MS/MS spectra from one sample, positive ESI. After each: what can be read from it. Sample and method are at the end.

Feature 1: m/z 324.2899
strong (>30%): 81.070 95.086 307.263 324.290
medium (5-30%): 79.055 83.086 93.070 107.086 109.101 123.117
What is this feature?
The ion is C20H38NO2+. Confidence 1.00. RT 10.4 min.
Fragment ions: 79.055 = C6H7+ | 81.070 = C6H9+ | 83.086 = C6H11+ | 93.070 = C7H9+ | 95.086 = C7H11+ | 107.086 = C8H11+ | 109.101 = C8H13+ | 123.117 = C9H15+ | 307.263 = C20H35O2+ loss of NH3 | 324.290 = precursor

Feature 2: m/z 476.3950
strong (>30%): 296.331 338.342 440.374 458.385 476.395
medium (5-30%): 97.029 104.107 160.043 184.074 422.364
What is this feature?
Likely formula C26H53NO6 ([M+H]+, ion C26H54NO6+). Confidence 0.97. RT 10.5 min.
Fragment ions: 97.029 = C5H5O2+ | 104.107 = C5H14NO+ | 184.074 = C9H12O4+• | 296.331 = C20H42N+ loss of C6H12O6 | 338.342 = C22H44NO+ loss of C4H10O5 | 422.364 = C26H48NO3+ loss of 3 H2O | 440.374 = C26H50NO4+ loss of 2 H2O | 458.385 = C26H52NO5+ loss of H2O | 476.395 = precursor
Structure candidates for C26H53NO6 [M+H]+, most likely first: CCCCCCCCCCCCCCCCCC(O)C(C)NC(C=O)C(O)C(O)C(O)CO (in silico) 0.10 | CCCCCCCCCCCCCCCCCCC(O)CNC(C=O)C(O)C(O)C(O)CO (in silico) 0.04 | something else 0.86

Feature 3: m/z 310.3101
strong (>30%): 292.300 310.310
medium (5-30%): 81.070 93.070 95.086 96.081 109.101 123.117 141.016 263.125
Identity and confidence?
The ion is C20H40NO+. Confidence 0.99. RT 10.5 min.
Fragment ions: 81.070 = C6H9+ | 93.070 = C7H9+ | 95.086 = C7H11+ | 96.081 = C6H10N+ | 109.101 = C8H13+ | 123.117 = C9H15+ loss of C11H25NO | 292.300 = C20H38N+ loss of H2O | 310.310 = precursor

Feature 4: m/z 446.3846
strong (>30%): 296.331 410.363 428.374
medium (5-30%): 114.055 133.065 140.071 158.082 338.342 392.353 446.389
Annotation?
Likely formula C25H51NO5 ([M+H]+, ion C25H52NO5+). Confidence 0.77. RT 10.6 min.
Fragment ions: 114.055 = C5H8NO2+ | 133.065 = C9H9O+ | 140.071 = C7H10NO2+ | 158.082 = C7H12NO3+ | 296.331 = C20H42N+ loss of C5H10O5 | 338.342 = C22H44NO+ loss of C3H8O4 | 392.353 = C25H46NO2+ loss of 3 H2O | 410.363 = C25H48NO3+ loss of 2 H2O | 428.374 = C25H50NO4+ loss of H2O | 446.389 = precursor

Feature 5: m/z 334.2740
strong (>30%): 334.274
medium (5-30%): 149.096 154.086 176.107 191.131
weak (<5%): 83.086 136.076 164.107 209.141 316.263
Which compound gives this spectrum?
Likely formula C21H35NO2 ([M+H]+, ion C21H36NO2+). Confidence 0.78. RT 10.6 min.
Fragment ions: 83.086 = C6H11+ | 136.076 = C8H10NO+ loss of C13H26O | 149.096 = C10H13O+ loss of C11H23NO | 154.086 = C8H12NO2+ loss of C13H24 | 164.107 = C10H14NO+ loss of C11H22O | 176.107 = C11H14NO+ loss of C10H22O | 191.131 = C12H17NO+• | 209.141 = C12H19NO2+• | 316.263 = C21H34NO+ loss of H2O | 334.274 = precursor

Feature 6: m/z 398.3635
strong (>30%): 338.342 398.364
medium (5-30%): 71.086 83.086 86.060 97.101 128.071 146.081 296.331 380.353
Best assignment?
The ion is C24H48NO3+. Confidence 0.99. RT 10.7 min.
Fragment ions: 71.086 = C5H11+ | 83.086 = C6H11+ | 86.060 = C4H8NO+ | 97.101 = C7H13+ | 128.071 = C6H10NO2+ | 146.081 = C6H12NO3+ | 296.331 = C20H42N+ loss of C4H6O3 | 338.342 = C22H44NO+ loss of C2H4O2 | 380.353 = C24H46NO2+ loss of H2O | 398.364 = precursor

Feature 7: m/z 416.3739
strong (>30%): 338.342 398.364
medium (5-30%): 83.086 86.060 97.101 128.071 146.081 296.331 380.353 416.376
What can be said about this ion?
Likely formula C24H49NO4 ([M+H]+, ion C24H50NO4+). Confidence 0.95. RT 10.7 min.
Fragment ions: 83.086 = C6H11+ | 86.060 = C4H8NO+ | 97.101 = C7H13+ | 128.071 = C6H10NO2+ | 146.081 = C6H12NO3+ | 296.331 = C20H42N+ loss of C4H8O4 | 338.342 = C22H44NO+ loss of C2H6O3 | 380.353 = C24H46NO2+ loss of 2 H2O | 398.364 = C24H48NO3+ loss of H2O | 416.376 = precursor

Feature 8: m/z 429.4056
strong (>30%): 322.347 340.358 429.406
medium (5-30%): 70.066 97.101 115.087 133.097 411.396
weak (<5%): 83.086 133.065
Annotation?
Likely formula C25H52N2O3 ([M+H]+, ion C25H53N2O3+). Confidence 0.99. RT 10.7 min.
Fragment ions: 70.066 = C4H8N+ | 83.086 = C6H11+ | 97.101 = C7H13+ | 115.087 = C5H11N2O+ | 133.065 = C9H9O+ | 133.097 = C5H13N2O2+ | 322.347 = C22H44N+ loss of C3H9NO3 | 340.358 = C22H46NO+ loss of C3H7NO2 | 411.396 = C25H51N2O2+ loss of H2O | 429.406 = precursor

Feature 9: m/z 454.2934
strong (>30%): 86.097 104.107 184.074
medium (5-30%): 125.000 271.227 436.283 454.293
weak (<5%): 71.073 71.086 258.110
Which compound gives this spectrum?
Lipid: LPC 13:0 (C21H44NO7P, [M+H]+). RT 10.8 min.
Fragment ions: 86.097 = C5H12N+ | 104.107 = C5H14NO+ | 125.000 = C2H6O4P+ | 184.074 = C5H15NO4P+ | 271.227 = C16H31O3+ loss of C5H14NO4P | 436.283 = C21H43NO6P+ loss of H2O | 454.293 = precursor

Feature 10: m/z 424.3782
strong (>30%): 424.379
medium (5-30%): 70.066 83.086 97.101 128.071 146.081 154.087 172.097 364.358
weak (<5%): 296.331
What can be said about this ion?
The ion is C26H50NO3+. Confidence 0.96. RT 10.9 min.
Fragment ions: 70.066 = C4H8N+ | 83.086 = C6H11+ | 97.101 = C7H13+ | 128.071 = C6H10NO2+ | 146.081 = C6H12NO3+ | 154.087 = C8H12NO2+ | 172.097 = C8H14NO3+ | 296.331 = C20H42N+ loss of C6H8O3 | 364.358 = C24H46NO+ loss of C2H4O2 | 424.379 = precursor

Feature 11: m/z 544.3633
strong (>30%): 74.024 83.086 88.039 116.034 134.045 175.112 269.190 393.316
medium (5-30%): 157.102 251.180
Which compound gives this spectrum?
The ion is C32H50NO6+. Confidence 0.90. RT 10.9 min.
Fragment ions: 74.024 = C2H4NO2+ | 83.086 = C6H11+ | 88.039 = C3H6NO2+ | 116.034 = C4H6NO3+ | 134.045 = C4H8NO4+ | 157.102 = C12H13+ | 175.112 = C12H15O+ | 251.180 = C19H23+ | 269.190 = C19H25O+ | 393.316 = C28H41O+ loss of C4H9NO5

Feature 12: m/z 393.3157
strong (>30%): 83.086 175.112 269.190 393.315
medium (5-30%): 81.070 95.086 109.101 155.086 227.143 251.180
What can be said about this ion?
The ion is C28H41O+. Class: Steroids and steroid derivatives. Confidence 0.91. RT 11.0 min.
Fragment ions: 81.070 = C6H9+ | 83.086 = C6H11+ | 95.086 = C7H11+ | 109.101 = C8H13+ | 155.086 = C12H11+ | 175.112 = C12H15O+ | 227.143 = C16H19O+ loss of C12H22 | 251.180 = C19H23+ loss of C9H18O | 269.190 = C19H25O+ loss of C9H16 | 393.315 = precursor

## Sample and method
Organism or sample type: Penicillium
Acquired on: Q Exactive
Time: 24 h
Extract: methanol-water (1:1)
Material: fungal Mycelia
Method: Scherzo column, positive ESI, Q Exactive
Project: Tomato Endophyte Positive Mode
